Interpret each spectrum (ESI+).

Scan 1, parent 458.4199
# high (over 40%)
458.4190 [C27H56NO4+ precursor]
# mid (10 to 40%)
174.1491 [C9H20NO2+], 325.3090 [C21H41O2+]
# low (up to 10%)
71.0906, 98.0962 [C6H12N+], 156.1397, 174.1707, 440.4036
Identity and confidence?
Ion C27H56NO4+, likely [M+H]+ of C27H55NO4; structure open. Eluted at 311 s.
Possible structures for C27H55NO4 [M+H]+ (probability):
- CCCCCCCCCCCCCCCCCC(=O)OC(C)CN(CC(C)O)CC(C)O (in silico), p=0.10
- something else, p=0.90

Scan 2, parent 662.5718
# high (over 40%)
341.3060 [C21H41O3+], 662.5710 [C41H76NO5+ precursor]
# mid (10 to 40%)
203.1794 [C15H23+], 287.2387, 339.2868, 361.2731 [C23H37O3+], 627.5341 [C41H71O4+ loss of H2O + NH3], 643.5266, 645.5510
# low (up to 10%)
259.2442, 269.2231, 339.3084, 627.5706, 643.4985, 645.5248
What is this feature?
[M+NH4]+ of DG 18:0_20:4, C41H72O5 (rule-based lipid annotation). Eluted at 482 s.

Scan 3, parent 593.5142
# high (over 40%)
313.2741 [C19H37O3+], 337.2718 [C21H37O3+], 575.5010 [C37H67O4+ loss of H2O]
# mid (10 to 40%)
575.5533
# low (up to 10%)
97.1023, 175.1499, 245.2253 [C18H29+], 311.2535, 339.2863
What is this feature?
Ion C37H69O5+, likely [M+H]+ of C37H68O5; structure open. Eluted at 456 s.

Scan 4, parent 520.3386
# high (over 40%)
184.0739 [C5H15NO4P+], 520.3386 [C26H51NO7P+ precursor]
# mid (10 to 40%)
104.1090, 502.3283 [C26H49NO6P+ loss of H2O]
# low (up to 10%)
86.0989, 125.0008, 258.1101, 337.2735 [C21H37O3+], 518.6924
Which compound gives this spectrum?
Composition C26H51NO7P+; not identified further. Eluted at 80 s.

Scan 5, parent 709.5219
# high (over 40%)
709.5266 [C38H75N2NaO6P+ precursor]
# mid (10 to 40%)
526.4588 [C33H61NNaO2+], 650.4501 [C35H66NNaO6P+ loss of C3H9N]
# low (up to 10%)
430.3804, 504.4767, 707.2329
Annotation?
Ion C38H75N2NaO6P+, likely [M+Na]+ of C38H75N2O6P; structure open. Eluted at 297 s.

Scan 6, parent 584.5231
# high (over 40%)
549.4851 [C35H65O4+ loss of H2O + NH3]
# mid (10 to 40%)
311.2570 [C19H35O3+], 313.2731 [C19H37O3+], 584.5251 [C35H70NO5+ precursor]
# low (up to 10%)
285.2422 [C17H33O3+], 339.2895 [C21H39O3+], 567.4930
Best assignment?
diacylglycerol; DG 16:0_16:1; C35H66O5; [M+NH4]+. Eluted at 449 s.

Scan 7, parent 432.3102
# high (over 40%)
414.3006 [C26H40NO3+ loss of H2O]
# mid (10 to 40%)
189.1617, 251.9815, 252.0352, 321.2545, 333.9932, 415.2732
# low (up to 10%)
123.1210, 135.1186, 136.0762 [C8H10NO+], 136.9411, 163.1115 [C11H15O+], 201.1631 [C15H21+], 234.9223, 238.1493, 333.9017, 339.2664 [C24H35O+ loss of C2H7NO3], 350.1624
What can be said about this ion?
Composition C26H42NO4+; not identified further. Eluted at 25 s.

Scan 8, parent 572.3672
# high (over 40%)
184.0735 [C5H15NO4P+], 572.3680 [C30H55NO7P+ precursor]
# low (up to 10%)
104.1065, 124.9989, 554.3604 [C30H53NO6P+ loss of H2O]
What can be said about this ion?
lysophosphatidylcholine; LPC 22:4; C30H54NO7P; [M+H]+. Eluted at 103 s.

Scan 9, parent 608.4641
# high (over 40%)
608.4647 [C32H67NO7P+ precursor]
# mid (10 to 40%)
184.0741 [C5H15NO4P+], 590.4532 [C32H65NO6P+ loss of H2O]
# low (up to 10%)
104.1081, 258.1163, 425.4002 [C27H53O3+], 590.4914, 606.5237
What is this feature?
Fragments are those of a lysophosphatidylcholine. Mass fits LPC 24:0, C32H66NO7P, as [M+H]+. The spectrum gives chain length, not branching or attachment site. Eluted at 305 s.

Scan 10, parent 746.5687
# high (over 40%)
605.5481 [C39H73O4+], 746.5796
# mid (10 to 40%)
184.0731 [C5H15NO4P+]
Which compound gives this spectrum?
Composition C41H81NO8P+; not identified further. Likely class: Glycerophospholipids. Eluted at 444 s.

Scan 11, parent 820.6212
# high (over 40%)
820.6202 [C48H87NO7P+ precursor]
# mid (10 to 40%)
184.0732 [C5H15NO4P+], 762.5997
# low (up to 10%)
818.0142
Best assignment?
Ion C48H87NO7P+, likely [M+H]+ of C48H86NO7P; structure open. Eluted at 427 s.

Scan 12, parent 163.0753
# high (over 40%)
77.0395 [C6H5+ loss of C4H6O2], 105.0340 [C7H5O+ loss of C3H6O], 163.0750 [C10H11O2+ precursor]
# low (up to 10%)
51.0256, 51.0348, 91.0578
Best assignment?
Composition C10H11O2+; not identified further. Eluted at 57 s.
Possible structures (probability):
- Allyl benzoate, C=CCOC(=O)c1ccccc1 as [M+H]+, p=0.32
- Benzoylacetone, CC(=O)CC(=O)c1ccccc1 as [M+H]+, p=0.07
- cyclopropyl benzoate, O=C(OC1CC1)c1ccccc1 as [M+H]+, p=0.04
- 3-hydroxypropyl benzoate, O=C(OCCCO)c1ccccc1 as [M+H-H2O]+, p=0.03
- 2-hydroxypropyl benzoate, CC(O)COC(=O)c1ccccc1 as [M+H-H2O]+, p=0.03
- something else, p=0.51

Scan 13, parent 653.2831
# high (over 40%)
653.2812 [C36H40F3N2O6+ precursor]
# mid (10 to 40%)
541.1561 [C28H24F3N2O6+], 597.2206 [C32H32F3N2O6+ loss of C4H8]
# low (up to 10%)
409.0653, 409.0867 [C23H15F2O5+], 612.2565 [C34H37F3NO6+ loss of C2H3N]
Identity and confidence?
Ion C36H40F3N2O6+; neutral C36H39F3N2O6, RDBE 17; structure open. Eluted at 223 s.

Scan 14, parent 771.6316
# high (over 40%)
630.6165 [C42H80NO2+], 771.6336 [C44H88N2O6P+ precursor]
# mid (10 to 40%)
612.6071 [C42H78NO+], 753.6255 [C44H86N2O5P+ loss of H2O]
# low (up to 10%)
184.0745, 264.2687 [C18H34N+], 710.5844
What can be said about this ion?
Ion C44H88N2O6P+, likely [M+H]+ of C44H87N2O6P; structure open. Eluted at 467 s.

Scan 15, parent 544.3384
# high (over 40%)
184.0736 [C5H15NO4P+], 544.3389 [C28H51NO7P+ precursor]
# mid (10 to 40%)
526.3284 [C28H49NO6P+ loss of H2O]
# low (up to 10%)
86.0984, 104.1086, 125.0001 [C2H6O4P+], 542.6199
Annotation?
Ion C28H51NO7P+, likely [M+H]+ of C28H50NO7P; structure open. Likely class: Glycerophospholipids. Eluted at 80 s.

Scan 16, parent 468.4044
# high (over 40%)
415.3564 [C28H47O2+ loss of 2 H2O + NH3], 433.3657 [C28H49O3+ loss of H2O + NH3]
# mid (10 to 40%)
232.9849, 391.3662, 408.2505
# low (up to 10%)
295.1953, 450.3708, 451.2498
What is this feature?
Ion C28H54NO4+, likely [M+NH4]+ of C28H50O4; structure open. Eluted at 135 s.

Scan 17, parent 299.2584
# high (over 40%)
281.2470 [C18H33O2+ loss of H2O]
# mid (10 to 40%)
235.2486, 299.2563 [C18H35O3+ precursor]
# low (up to 10%)
79.0533 [C6H7+], 95.0867, 97.1049, 99.0799 [C6H11O+], 109.1032, 121.1033, 130.9369, 163.1480 [C12H19+], 167.1515, 217.0129, 225.1891, 239.0069, 245.2272 [C18H29+ loss of 3 H2O], 253.2524 [C17H33O+ loss of CH2O2], 263.2356 [C18H31O+ loss of 2 H2O]
What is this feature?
Ion C18H35O3+, likely [M+H]+ of C18H34O3; structure open. Eluted at 60 s.
Possible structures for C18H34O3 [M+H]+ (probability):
- 10-Oxooctadecanoic acid, CCCCCCCCC(=O)CCCCCCCCC(=O)O, p=0.16
- FA 18:1+1O, CCCCCCCCC1OC1CCCCCCCC(=O)O, p=0.07
- 9-Oxooctadecanoic acid, CCCCCCCCCC(=O)CCCCCCCC(=O)O, p=0.04
- 8-oxo-octadecanoic acid, CCCCCCCCCCC(=O)CCCCCCC(=O)O, p=0.04
- something else, p=0.69

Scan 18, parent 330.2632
# high (over 40%)
277.2154 [C18H29O2+ loss of 2 H2O + NH3], 295.2260 [C18H31O3+ loss of H2O + NH3], 330.2643 [C18H36NO4+ precursor]
# mid (10 to 40%)
85.0297, 121.0988, 133.1041, 149.0247, 312.2270, 313.1368, 313.2392
# low (up to 10%)
91.0544 [C7H7+], 155.1072 [C9H15O2+], 156.0730, 195.1458, 205.0849, 231.2090, 271.1927, 294.2142
Identity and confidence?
Composition C18H36NO4+; not identified further. Eluted at 35 s.

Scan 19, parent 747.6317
# high (over 40%)
747.6217
# mid (10 to 40%)
184.0730 [C5H15NO4P+]
# low (up to 10%)
86.0967, 185.0750, 186.0778, 337.2715, 606.4948, 704.4637, 729.6119
What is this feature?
[M+H]+ of SM 37:0;O2, C42H87N2O6P (rule-based lipid annotation). Eluted at 401 s.

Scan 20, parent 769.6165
# high (over 40%)
184.0733 [C5H15NO4P+], 580.5373, 628.5285
# mid (10 to 40%)
185.0764, 579.5332
# low (up to 10%)
86.1004, 626.5209, 627.5266, 767.1383
Best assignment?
Formula only (level 4): ion C44H86N2O6P+; adduct uncertain. Eluted at 385 s.

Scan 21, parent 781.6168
# high (over 40%)
184.0726 [C5H15NO4P+], 781.6159 [C45H86N2O6P+ precursor]
# mid (10 to 40%)
598.4927, 722.4846
# low (up to 10%)
124.9992, 146.9817, 576.5123 [C33H71NO4P+], 597.4838, 721.4686, 758.5485, 763.5954, 780.0697
What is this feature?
Lipid SM 40:4;O2 (C45H85N2O6P, [M+H]+); chains and positions are not fixed. Eluted at 372 s.

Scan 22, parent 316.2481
# high (over 40%)
316.2473 [C17H34NO4+ precursor]
# mid (10 to 40%)
85.0304, 257.1744 [C14H25O4+ loss of C3H9N]
# low (up to 10%)
60.0840, 81.0731, 84.0836, 144.1014 [C7H14NO2+], 155.1429 [C10H19O+], 256.9666
Which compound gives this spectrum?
Lipid CAR 10:0 (C17H33NO4, [M+H]+), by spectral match. Eluted at 30 s.

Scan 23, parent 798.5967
# high (over 40%)
798.6008 [C45H85NO8P+ precursor]
# mid (10 to 40%)
184.0737 [C5H15NO4P+], 786.5992
# low (up to 10%)
125.0006 [C2H6O4P+], 524.3719 [C26H55NO7P+], 796.0841
Annotation?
Composition C45H85NO8P+; not identified further. Eluted at 407 s.

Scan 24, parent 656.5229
# high (over 40%)
337.2719 [C21H37O3+], 639.4967 [C41H67O5+ loss of NH3], 656.5203 [C41H70NO5+ precursor]
# mid (10 to 40%)
285.2216 [C20H29O+], 309.0476, 311.2574 [C19H35O3+], 335.2600 [C24H33N+•], 337.0895, 591.3633, 591.3778, 621.4839
# low (up to 10%)
157.0962, 161.1335, 173.1319 [C13H17+], 263.2356 [C18H31O+], 267.2111 [C20H27+], 361.2649, 621.4157
Best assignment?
The ion is best explained as C41H70NO5+. Eluted at 414 s.

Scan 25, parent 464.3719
# high (over 40%)
223.1692 [C14H23O2+], 411.3263 [C28H43O2+ loss of 2 H2O + NH3], 447.3475 [C28H47O4+ loss of NH3], 464.3712 [C28H50NO4+ precursor]
# mid (10 to 40%)
149.0980, 163.1478 [C12H19+], 167.1078, 205.1628, 401.3422 [C27H45O2+ loss of CH5NO2], 429.3480, 447.1354, 447.3792
# low (up to 10%)
153.0935, 187.1418, 195.0340, 355.2625, 375.3135, 393.3188
What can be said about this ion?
Composition C28H50NO4+; not identified further. Eluted at 102 s.

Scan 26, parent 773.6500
# high (over 40%)
632.6321 [C42H82NO2+], 773.6516 [C44H90N2O6P+ precursor]
# mid (10 to 40%)
614.6207 [C42H80NO+], 755.6434 [C44H88N2O5P+ loss of H2O]
# low (up to 10%)
184.0742 [C5H15NO4P+], 264.2675 [C18H34N+], 392.3897 [C26H50NO+], 712.6027 [C42H83NO5P+ loss of C2H7NO]
Best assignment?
Composition C44H90N2O6P+; not identified further. Eluted at 497 s.

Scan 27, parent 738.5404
# high (over 40%)
184.0738 [C5H15NO4P+], 721.5261
# mid (10 to 40%)
124.9993 [C2H6O4P+], 263.2361 [C18H31O+], 281.2539, 703.5057 [C42H72O6P+ loss of H2O + NH3]
# low (up to 10%)
265.2574, 317.2829 [C22H37O+], 545.4901 [C36H65O3+], 697.4605, 718.2667, 721.5687
What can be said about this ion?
Lipid: PC O-34:5 (C42H76NO7P, [M+H]+). Eluted at 322 s.

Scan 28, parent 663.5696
# high (over 40%)
369.3527 [C27H45+], 663.5671 [C45H75O3+ precursor]
# mid (10 to 40%)
551.3353, 607.3851, 645.5673
# low (up to 10%)
135.1170, 147.1163 [C11H15+], 161.1301, 175.1478 [C13H19+], 277.2155 [C18H29O2+], 287.2816, 295.2271 [C18H31O3+], 333.2805 [C22H37O2+], 439.2028, 495.2648, 549.4734, 645.6260
Best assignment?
Ion C45H75O3+, likely [M+H]+ of C45H74O3; structure open. Eluted at 512 s.

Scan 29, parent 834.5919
# high (over 40%)
492.4757, 816.5834 [C44H82NO12+ loss of H2O], 834.5925 [C44H84NO13+ precursor]
# mid (10 to 40%)
236.2370 [C16H30N+], 474.4657 [C32H60NO+], 510.4876
# low (up to 10%)
264.2687 [C18H34N+], 654.5259
What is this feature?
Tentative: Hex2Cer 32:1;O2 (C44H83NO13, [M+H]+). Eluted at 310 s.

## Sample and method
Sample origin: Homo sapiens
Run details: material: plasma; method: QTOF positive mode
Data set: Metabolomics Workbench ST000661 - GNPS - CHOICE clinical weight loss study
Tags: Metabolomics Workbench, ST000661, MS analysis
